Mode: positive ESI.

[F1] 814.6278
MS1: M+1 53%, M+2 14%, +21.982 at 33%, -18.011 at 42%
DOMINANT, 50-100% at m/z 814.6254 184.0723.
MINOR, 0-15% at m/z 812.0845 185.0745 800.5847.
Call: PC 38:2, C46H88NO8P, [M+H]+; phosphatidylcholine by its class-specific fragments. RT 2.4 min.
Annotated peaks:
814.6254 precursor
184.0723 C5H15NO4P+

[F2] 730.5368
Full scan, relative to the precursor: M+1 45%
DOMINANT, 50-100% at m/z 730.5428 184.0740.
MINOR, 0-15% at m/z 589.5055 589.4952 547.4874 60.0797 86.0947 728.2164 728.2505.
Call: Level 3: PC 32:2 | C40H76NO8P | [M+H]+. RT 2.1 min.
Annotated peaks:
730.5428 precursor
589.4952 C34H70O5P+

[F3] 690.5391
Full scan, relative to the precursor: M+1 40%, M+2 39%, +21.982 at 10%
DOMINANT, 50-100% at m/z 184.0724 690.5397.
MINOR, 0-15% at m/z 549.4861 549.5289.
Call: ether phosphatidylcholine; PC O-30:1; C38H76NO7P; [M+H]+. RT 2.4 min.
Annotated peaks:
690.5397 precursor
549.4861 C35H65O4+
184.0724 C5H15NO4P+

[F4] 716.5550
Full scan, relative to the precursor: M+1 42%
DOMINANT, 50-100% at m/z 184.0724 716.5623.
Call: Lipid: PC O-32:2 (C40H78NO7P, [M+H]+). Sum composition; the individual chains are not resolved. RT 2.4 min.
Annotated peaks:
716.5623 precursor
184.0724 C5H15NO4P+

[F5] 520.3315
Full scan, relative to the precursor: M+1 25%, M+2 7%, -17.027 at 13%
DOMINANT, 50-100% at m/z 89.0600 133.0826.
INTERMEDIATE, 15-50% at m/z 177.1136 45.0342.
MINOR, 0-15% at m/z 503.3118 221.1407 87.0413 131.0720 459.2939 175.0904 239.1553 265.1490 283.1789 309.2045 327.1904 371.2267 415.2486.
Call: The ion is C22H50NO12+. Likely class: Organooxygen compounds. Estimated probability 0.98. RT 1.9 min.
Annotated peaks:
89.0600 C4H9O2+
45.0342 C2H5O+

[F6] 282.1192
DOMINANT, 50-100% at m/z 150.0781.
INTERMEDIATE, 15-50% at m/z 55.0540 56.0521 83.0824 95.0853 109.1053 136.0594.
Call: The ion is C11H16N5O4+. Likely class: Purine nucleosides. Estimated probability 0.96. RT 2.2 min.
Annotated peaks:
150.0781 C6H8N5+
136.0594 C4H10NO4+
95.0853 C7H11+
55.0540 C4H7+

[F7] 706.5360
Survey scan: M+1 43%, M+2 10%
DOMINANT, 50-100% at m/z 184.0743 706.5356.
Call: Ion C38H77NO8P+, likely [M+H]+ of C38H76NO8P; structure open. Likely class: Glycerophospholipids. Estimated probability 0.97. RT 2.1 min.

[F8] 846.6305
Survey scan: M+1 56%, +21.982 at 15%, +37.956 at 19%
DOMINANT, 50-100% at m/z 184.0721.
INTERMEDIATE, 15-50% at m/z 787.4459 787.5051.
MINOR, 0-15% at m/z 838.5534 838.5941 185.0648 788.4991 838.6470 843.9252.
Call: [M+H]+ of PC O-42:7, C50H88NO7P (rule-based lipid annotation). RT 2.3 min.
Annotated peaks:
184.0721 C5H15NO4P+

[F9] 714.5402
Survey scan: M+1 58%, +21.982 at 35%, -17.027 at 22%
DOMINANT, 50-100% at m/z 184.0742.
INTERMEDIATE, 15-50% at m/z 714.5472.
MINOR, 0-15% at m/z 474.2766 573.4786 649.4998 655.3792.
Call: [M+H]+ of PC O-32:3, C40H76NO7P (rule-based lipid annotation). RT 2.4 min.

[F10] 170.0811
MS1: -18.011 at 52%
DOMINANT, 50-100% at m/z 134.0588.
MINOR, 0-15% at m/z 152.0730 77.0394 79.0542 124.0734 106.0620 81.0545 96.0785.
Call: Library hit: pyridoxine; C8H11NO3; [M+H]+; n1cc(CO)c(CO)c(O)c1C. Compound class: Organoheterocyclic compounds > Pyridines and derivatives. RT 1.7 min.
Annotated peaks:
134.0588 C8H8NO+ (loss of 2 H2O)
79.0542 C6H7+ (loss of C2H5NO3)
77.0394 C6H5+ (loss of C2H7NO3)

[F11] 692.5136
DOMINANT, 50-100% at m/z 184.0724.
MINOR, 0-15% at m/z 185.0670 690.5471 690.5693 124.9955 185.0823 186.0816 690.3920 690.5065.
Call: Ion C37H75NO8P+, likely [M+H]+ of C37H74NO8P; structure open. Likely class: Glycerophospholipids. Estimated probability 0.94. RT 2.4 min.
Annotated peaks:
184.0724 C5H15NO4P+

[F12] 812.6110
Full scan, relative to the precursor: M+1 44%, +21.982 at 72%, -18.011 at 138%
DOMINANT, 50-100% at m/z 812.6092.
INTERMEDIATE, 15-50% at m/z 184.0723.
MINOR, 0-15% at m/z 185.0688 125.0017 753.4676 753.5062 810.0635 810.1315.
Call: Level 3: PC 38:3 | C46H86NO8P | [M+H]+. Only the total of carbons and double bonds is known. RT 2.4 min.
Annotated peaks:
812.6092 precursor
184.0723 C5H15NO4P+

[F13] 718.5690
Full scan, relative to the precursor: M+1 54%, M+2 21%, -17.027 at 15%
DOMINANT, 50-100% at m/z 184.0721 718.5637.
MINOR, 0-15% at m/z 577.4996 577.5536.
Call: Lipid: PC O-32:1 (C40H80NO7P, [M+H]+). RT 2.0 min.
Annotated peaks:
184.0721 C5H15NO4P+

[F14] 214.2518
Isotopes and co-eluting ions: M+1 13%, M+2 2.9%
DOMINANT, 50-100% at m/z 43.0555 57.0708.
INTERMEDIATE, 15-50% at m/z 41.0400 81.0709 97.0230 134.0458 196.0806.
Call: The ion is C14H32N+. Likely class: Organonitrogen compounds. Estimated probability 1.00. RT 2.2 min.
Annotated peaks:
57.0708 C4H9+
43.0555 C3H7+

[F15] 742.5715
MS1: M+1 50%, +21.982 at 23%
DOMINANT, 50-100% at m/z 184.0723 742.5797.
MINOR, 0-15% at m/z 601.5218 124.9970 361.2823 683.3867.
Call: [M+H]+ of PC O-34:3, C42H80NO7P (rule-based lipid annotation). Only the total of carbons and double bonds is known. RT 2.4 min.
Annotated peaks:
742.5797 precursor
601.5218 C39H69O4+
184.0723 C5H15NO4P+

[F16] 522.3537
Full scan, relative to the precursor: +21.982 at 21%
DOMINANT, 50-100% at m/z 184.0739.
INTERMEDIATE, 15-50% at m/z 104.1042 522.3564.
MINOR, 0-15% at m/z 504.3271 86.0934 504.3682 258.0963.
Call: The ion is C26H53NO7P+. Likely class: Glycerophospholipids. Estimated probability 1.00. RT 2.3 min.

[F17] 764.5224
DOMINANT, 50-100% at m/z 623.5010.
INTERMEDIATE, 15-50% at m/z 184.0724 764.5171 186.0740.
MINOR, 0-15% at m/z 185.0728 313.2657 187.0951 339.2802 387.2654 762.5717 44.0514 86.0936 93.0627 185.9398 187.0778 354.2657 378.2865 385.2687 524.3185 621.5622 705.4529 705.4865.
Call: The ion is C43H75NO8P+. Likely class: Glycerophospholipids. Estimated probability 1.00. RT 2.4 min.
Annotated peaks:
764.5171 precursor
623.5010 C41H67O4+
187.0951 C9H15O4+
184.0724 C5H15NO4P+

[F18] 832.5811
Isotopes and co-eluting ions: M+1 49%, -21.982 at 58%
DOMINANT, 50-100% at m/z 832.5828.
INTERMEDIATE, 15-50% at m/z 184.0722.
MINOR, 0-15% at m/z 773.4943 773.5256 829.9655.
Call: Fragments are those of a phosphatidylcholine. Mass fits PC 40:7, C48H82NO8P, as [M+H]+. RT 2.3 min.
Annotated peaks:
832.5828 precursor
184.0722 C5H15NO4P+

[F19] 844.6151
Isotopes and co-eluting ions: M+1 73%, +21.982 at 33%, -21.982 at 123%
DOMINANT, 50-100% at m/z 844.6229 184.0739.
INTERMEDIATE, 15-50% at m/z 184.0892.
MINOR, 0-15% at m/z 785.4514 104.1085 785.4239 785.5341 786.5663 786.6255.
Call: Level 3: PC O-42:8 | C50H86NO7P | [M+H]+. RT 2.3 min.

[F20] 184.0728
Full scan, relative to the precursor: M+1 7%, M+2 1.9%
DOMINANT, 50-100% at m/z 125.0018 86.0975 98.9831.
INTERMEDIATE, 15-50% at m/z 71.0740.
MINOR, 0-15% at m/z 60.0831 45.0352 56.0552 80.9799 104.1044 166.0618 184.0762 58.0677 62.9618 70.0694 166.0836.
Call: Putatively Phosphocholine (C5H15NO4P, [M]+): C[N+](C)(C)CCOP(=O)(O)O No standard was run, so an isomer is possible. Belongs to Organonitrogen compounds. May be an in-source fragment of F15. RT 2.4 min.
Annotated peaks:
166.0618 C5H13NO3P+ (loss of H2O)
98.9831 H4O4P+ (loss of C5H11N)
86.0975 C5H12N+ (loss of H3PO4)

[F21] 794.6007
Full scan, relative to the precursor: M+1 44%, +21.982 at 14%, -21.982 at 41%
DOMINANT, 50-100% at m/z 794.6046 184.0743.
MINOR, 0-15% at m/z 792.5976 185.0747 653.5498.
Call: ether phosphatidylcholine; PC O-38:5; C46H84NO7P; [M+H]+. Only the total of carbons and double bonds is known. RT 2.3 min.

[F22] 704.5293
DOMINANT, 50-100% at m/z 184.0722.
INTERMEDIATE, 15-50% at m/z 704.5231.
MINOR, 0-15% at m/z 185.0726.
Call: Ion C38H75NO8P+, likely [M+H]+ of C38H74NO8P; structure open. Likely class: Glycerophospholipids. Estimated probability 1.00. RT 2.1 min.
Annotated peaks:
704.5231 precursor
184.0722 C5H15NO4P+

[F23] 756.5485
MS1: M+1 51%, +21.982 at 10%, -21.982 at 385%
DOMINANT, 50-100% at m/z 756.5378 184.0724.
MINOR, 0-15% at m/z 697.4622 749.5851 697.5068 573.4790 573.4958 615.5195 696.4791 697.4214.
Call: Lipid: PC 34:3 (C42H78NO8P, [M+H]+). Sum composition; the individual chains are not resolved. RT 2.4 min.
Annotated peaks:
184.0724 C5H15NO4P+

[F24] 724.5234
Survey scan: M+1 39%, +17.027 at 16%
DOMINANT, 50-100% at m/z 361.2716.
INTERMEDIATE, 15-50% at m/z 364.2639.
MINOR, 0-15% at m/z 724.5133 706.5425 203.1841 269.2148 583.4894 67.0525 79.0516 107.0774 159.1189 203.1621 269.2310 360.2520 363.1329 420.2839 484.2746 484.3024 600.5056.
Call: The ion is C41H75NO7P+. Likely class: Glycerophospholipids. Estimated probability 0.97. RT 2.4 min.
Annotated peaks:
364.2639 C25H34NO+
361.2716 C23H37O3+

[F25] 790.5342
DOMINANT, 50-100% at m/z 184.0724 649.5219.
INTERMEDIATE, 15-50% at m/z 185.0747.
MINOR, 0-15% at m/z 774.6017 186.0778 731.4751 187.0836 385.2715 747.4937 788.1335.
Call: The ion is C45H77NO8P+. Likely class: Glycerophospholipids. Estimated probability 0.96. RT 2.4 min.
Annotated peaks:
649.5219 C43H69O4+
184.0724 C5H15NO4P+

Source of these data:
Species: Homo sapiens
Acquired on: ABI Sciex 6600 TripleTOF
Study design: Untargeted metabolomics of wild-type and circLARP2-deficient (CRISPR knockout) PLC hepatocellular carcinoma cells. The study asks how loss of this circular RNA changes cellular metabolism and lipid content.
Material: Cultured cells
Genotype: wild type
Strain: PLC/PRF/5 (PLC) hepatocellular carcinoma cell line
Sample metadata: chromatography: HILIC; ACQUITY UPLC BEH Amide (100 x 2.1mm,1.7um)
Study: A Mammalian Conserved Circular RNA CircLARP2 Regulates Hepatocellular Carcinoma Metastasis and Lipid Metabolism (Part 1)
